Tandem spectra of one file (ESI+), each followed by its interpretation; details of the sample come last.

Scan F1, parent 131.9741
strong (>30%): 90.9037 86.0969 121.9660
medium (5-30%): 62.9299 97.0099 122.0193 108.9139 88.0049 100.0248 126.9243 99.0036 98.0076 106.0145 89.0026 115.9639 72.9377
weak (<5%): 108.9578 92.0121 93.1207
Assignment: No annotation. Elutes at 29.2 min.

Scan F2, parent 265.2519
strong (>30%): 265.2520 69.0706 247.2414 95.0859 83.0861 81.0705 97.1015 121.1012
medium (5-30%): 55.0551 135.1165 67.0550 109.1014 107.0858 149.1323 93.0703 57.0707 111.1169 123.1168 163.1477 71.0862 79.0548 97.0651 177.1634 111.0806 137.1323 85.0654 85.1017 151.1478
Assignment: Ion formula C18H33O+; adduct and structure open. Elutes at 36.2 min.
Peak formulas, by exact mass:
- 55.0551 = C4H7+
- 57.0707 = C4H9+
- 67.0550 = C5H7+
- 69.0706 = C5H9+
- 71.0862 = C5H11+
- 79.0548 = C6H7+
- 81.0705 = C6H9+
- 83.0861 = C6H11+
- 85.0654 = C5H9O+
- 85.1017 = C6H13+
- 93.0703 = C7H9+
- 95.0859 = C7H11+
- 97.0651 = C6H9O+
- 97.1015 = C7H13+
- 107.0858 = C8H11+
- 109.1014 = C8H13+
- 111.0806 = C7H11O+
- 111.1169 = C8H15+
- 121.1012 = C9H13+
- 123.1168 = C9H15+
- 135.1165 = C10H15+
- 137.1323 = C10H17+
- 149.1323 = C11H17+
- 151.1478 = C11H19+
- 163.1477 = C12H19+
- 177.1634 = C13H21+ (C5H12O lost)
- 265.2520 = precursor

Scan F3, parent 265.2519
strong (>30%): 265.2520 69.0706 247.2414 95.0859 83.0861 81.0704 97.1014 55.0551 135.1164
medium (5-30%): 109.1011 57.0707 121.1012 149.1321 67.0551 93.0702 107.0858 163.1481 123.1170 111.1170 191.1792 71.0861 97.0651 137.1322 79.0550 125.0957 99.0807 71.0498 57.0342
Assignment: Ion formula C18H33O+; adduct and structure open. Likely class: Fatty Acyls. Elutes at 35.8 min.
Peak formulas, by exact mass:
- 55.0551 = C4H7+
- 57.0342 = C3H5O+
- 57.0707 = C4H9+
- 67.0551 = C5H7+
- 69.0706 = C5H9+
- 71.0498 = C4H7O+
- 71.0861 = C5H11+
- 79.0550 = C6H7+
- 81.0704 = C6H9+
- 83.0861 = C6H11+
- 93.0702 = C7H9+
- 95.0859 = C7H11+
- 97.0651 = C6H9O+
- 97.1014 = C7H13+
- 99.0807 = C6H11O+
- 107.0858 = C8H11+
- 109.1011 = C8H13+
- 111.1170 = C8H15+
- 121.1012 = C9H13+
- 123.1170 = C9H15+
- 125.0957 = C8H13O+
- 135.1164 = C10H15+
- 137.1322 = C10H17+
- 149.1321 = C11H17+
- 163.1481 = C12H19+
- 191.1792 = C14H23+ (C4H10O lost)
- 265.2520 = precursor

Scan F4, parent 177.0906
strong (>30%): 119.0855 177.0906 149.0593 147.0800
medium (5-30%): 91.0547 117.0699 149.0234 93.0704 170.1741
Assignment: Ion formula C11H13O2+; adduct and structure open. Possibly formed in the source. Elutes at 35.6 min.
Peak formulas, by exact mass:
- 91.0547 = C7H7+ (C4H6O2 lost)
- 93.0704 = C7H9+ (C4H4O2 lost)
- 117.0699 = C9H9+ (C2H4O2 lost)
- 119.0855 = C9H11+ (C2H2O2 lost)
- 147.0800 = C10H11O+ (CH2O lost)
- 149.0593 = C9H9O2+ (C2H4 lost)
- 177.0906 = precursor

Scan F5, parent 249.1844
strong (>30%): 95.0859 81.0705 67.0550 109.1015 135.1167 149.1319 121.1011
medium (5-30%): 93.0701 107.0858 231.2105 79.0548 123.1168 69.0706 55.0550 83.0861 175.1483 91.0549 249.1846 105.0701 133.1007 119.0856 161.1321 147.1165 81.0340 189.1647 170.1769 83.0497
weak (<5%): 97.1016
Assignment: Ion formula C16H25O2+; adduct and structure open. Elutes at 27.5 min.
Peak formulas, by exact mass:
- 55.0550 = C4H7+
- 67.0550 = C5H7+
- 69.0706 = C5H9+
- 79.0548 = C6H7+
- 81.0340 = C5H5O+
- 81.0705 = C6H9+
- 83.0497 = C5H7O+
- 83.0861 = C6H11+
- 91.0549 = C7H7+
- 93.0701 = C7H9+
- 95.0859 = C7H11+
- 97.1016 = C7H13+
- 105.0701 = C8H9+
- 107.0858 = C8H11+
- 109.1015 = C8H13+
- 119.0856 = C9H11+
- 121.1011 = C9H13+
- 123.1168 = C9H15+
- 133.1007 = C10H13+
- 135.1167 = C10H15+
- 147.1165 = C11H15+
- 149.1319 = C11H17+
- 161.1321 = C12H17+ (C4H8O2 lost)
- 175.1483 = C13H19+ (C3H6O2 lost)
- 189.1647 = C14H21+ (C2H4O2 lost)
- 249.1846 = precursor

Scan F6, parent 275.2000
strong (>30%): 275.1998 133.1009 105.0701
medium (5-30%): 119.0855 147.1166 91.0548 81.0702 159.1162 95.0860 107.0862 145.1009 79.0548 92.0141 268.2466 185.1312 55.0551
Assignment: Ion formula C18H27O2+; adduct and structure open. Elutes at 31.5 min.
Peak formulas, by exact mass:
- 55.0551 = C4H7+
- 79.0548 = C6H7+
- 81.0702 = C6H9+
- 91.0548 = C7H7+
- 95.0860 = C7H11+
- 105.0701 = C8H9+
- 107.0862 = C8H11+
- 119.0855 = C9H11+
- 133.1009 = C10H13+
- 145.1009 = C11H13+
- 147.1166 = C11H15+
- 159.1162 = C12H15+
- 275.1998 = precursor

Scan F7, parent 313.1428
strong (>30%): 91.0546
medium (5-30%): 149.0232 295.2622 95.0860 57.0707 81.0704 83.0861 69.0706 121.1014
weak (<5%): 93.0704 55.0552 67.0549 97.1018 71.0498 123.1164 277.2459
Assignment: Likely formula C19H20O4 ([M+H]+, ion C19H21O4+). Elutes at 34.8 min.
Ranked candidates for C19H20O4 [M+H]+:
- Benzyl butyl phthalate, CCCCOC(=O)c1ccccc1C(=O)OCc1ccccc1 0.12
- other 0.88
Peak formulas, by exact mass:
- 55.0552 = C4H7+
- 57.0707 = C4H9+
- 69.0706 = C5H9+
- 81.0704 = C6H9+
- 83.0861 = C6H11+
- 91.0546 = C7H7+
- 93.0704 = C7H9+
- 95.0860 = C7H11+
- 121.1014 = C9H13+
- 149.0232 = C8H5O3+

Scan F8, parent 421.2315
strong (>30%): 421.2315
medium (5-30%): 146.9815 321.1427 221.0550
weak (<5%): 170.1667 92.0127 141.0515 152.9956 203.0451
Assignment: Likely formula C18H39O7P ([M+Na]+, ion C18H39NaO7P+). Elutes at 34.1 min.
Ranked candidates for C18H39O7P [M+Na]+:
- Tri(butoxyethyl)phosphate, CCCCOCCOP(=O)(OCCOCCCC)OCCOCCCC 0.17
- other 0.83
Peak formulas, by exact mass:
- 141.0515 = C5H10NaO3+
- 146.9815 = C2H5NaO4P+
- 203.0451 = C6H13NaO4P+
- 221.0550 = C6H15NaO5P+
- 421.2315 = precursor

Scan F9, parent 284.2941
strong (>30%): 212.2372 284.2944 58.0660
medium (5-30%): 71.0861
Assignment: Likely formula C18H37NO ([M+H]+, ion C18H38NO+). Elutes at 29.2 min.
Peak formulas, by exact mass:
- 58.0660 = C3H8N+
- 71.0861 = C5H11+
- 212.2372 = C14H30N+ (C4H8O lost)
- 284.2944 = precursor

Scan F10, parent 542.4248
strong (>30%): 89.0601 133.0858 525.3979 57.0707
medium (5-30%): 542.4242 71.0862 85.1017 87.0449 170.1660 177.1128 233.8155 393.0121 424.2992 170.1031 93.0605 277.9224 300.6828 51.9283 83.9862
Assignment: Likely formula C27H56O9 ([M+NH4]+, ion C27H60NO9+). Likely class: Organooxygen compounds. Elutes at 35.4 min.
Ranked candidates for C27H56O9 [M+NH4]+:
- CCCCCCCCCCCOCCOCCOCCOCCOCCOCCOCCOCCO 0.56
- other 0.44
Peak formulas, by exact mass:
- 57.0707 = C4H9+
- 71.0862 = C5H11+
- 85.1017 = C6H13+
- 87.0449 = C4H7O2+
- 89.0601 = C4H9O2+
- 133.0858 = C6H13O3+
- 177.1128 = C8H17O4+
- 542.4242 = precursor

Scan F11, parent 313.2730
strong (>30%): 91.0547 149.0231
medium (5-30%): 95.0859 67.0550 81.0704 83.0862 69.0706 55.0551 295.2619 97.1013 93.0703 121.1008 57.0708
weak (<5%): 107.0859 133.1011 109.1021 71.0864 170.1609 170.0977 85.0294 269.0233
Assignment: Ion formula C19H37O3+; adduct and structure open. Elutes at 34.8 min.
Peak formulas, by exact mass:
- 55.0551 = C4H7+
- 57.0708 = C4H9+
- 67.0550 = C5H7+
- 69.0706 = C5H9+
- 81.0704 = C6H9+
- 83.0862 = C6H11+
- 91.0547 = C7H7+
- 93.0703 = C7H9+
- 95.0859 = C7H11+
- 97.1013 = C7H13+
- 107.0859 = C8H11+
- 121.1008 = C9H13+
- 133.1011 = C10H13+

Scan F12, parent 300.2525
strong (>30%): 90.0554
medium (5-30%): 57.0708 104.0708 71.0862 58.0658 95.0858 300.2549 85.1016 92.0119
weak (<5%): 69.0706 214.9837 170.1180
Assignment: Likely formula C17H33NO3 ([M+H]+, ion C17H34NO3+). Elutes at 36.6 min.
Peak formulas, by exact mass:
- 57.0708 = C4H9+
- 58.0658 = C3H8N+
- 71.0862 = C5H11+
- 85.1016 = C6H13+
- 90.0554 = C3H8NO2+
- 95.0858 = C7H11+
- 104.0708 = C4H10NO2+
- 300.2549 = precursor

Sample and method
Acquired on: Q Exactive
Study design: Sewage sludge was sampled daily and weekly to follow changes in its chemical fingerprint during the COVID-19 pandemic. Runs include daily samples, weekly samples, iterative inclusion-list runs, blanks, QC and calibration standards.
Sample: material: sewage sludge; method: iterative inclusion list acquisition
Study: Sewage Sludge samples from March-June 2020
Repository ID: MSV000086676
